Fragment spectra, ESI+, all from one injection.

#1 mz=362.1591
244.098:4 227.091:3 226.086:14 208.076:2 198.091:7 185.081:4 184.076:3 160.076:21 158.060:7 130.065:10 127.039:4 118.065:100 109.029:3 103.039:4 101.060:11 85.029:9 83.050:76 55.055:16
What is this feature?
Ion C19H24NO6+, likely [M+H]+ of C19H23NO6; structure open. RT = 11.2 min.
Candidates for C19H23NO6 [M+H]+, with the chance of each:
CC=C(C)C(=O)OCC1OC(n2ccc3ccccc32)C(O)C(O)C1O: 0.52
something else: 0.48

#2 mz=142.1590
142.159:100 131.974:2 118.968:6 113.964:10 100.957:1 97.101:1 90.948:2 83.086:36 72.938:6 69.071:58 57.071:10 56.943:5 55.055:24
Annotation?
Ion formula C9H20N+; adduct and structure open. RT = 11.2 min

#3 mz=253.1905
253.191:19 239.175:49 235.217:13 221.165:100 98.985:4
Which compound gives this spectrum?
Unknown. RT = 11.2 min

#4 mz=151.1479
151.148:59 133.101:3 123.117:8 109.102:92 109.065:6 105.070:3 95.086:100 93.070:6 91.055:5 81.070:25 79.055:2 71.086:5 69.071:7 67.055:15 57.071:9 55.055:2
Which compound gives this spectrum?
Ion formula C11H19+; adduct and structure open. RT = 11.2 min

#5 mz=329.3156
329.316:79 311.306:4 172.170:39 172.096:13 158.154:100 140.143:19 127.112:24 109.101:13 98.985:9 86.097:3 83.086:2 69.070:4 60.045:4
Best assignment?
Ion C19H41N2O2+, likely [M+H]+ of C19H40N2O2; structure open. RT = 11.1 min

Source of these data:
Organism: Caenorhabditis elegans
Mass spectrometer: Q Exactive HF
Preparation in this study: Methanol extraction of lyophilized worm pellets or spent medium; Vanquish UHPLC, Hypersil GOLD C18, water-acetonitrile with 0.1% formic acid; Q Exactive HF, positive mode, MS2 acquisition.
Run details: genotype: wild type (N2); method: MS2 acquisition: top5; material: spent medium (exo-metabolome)
Title: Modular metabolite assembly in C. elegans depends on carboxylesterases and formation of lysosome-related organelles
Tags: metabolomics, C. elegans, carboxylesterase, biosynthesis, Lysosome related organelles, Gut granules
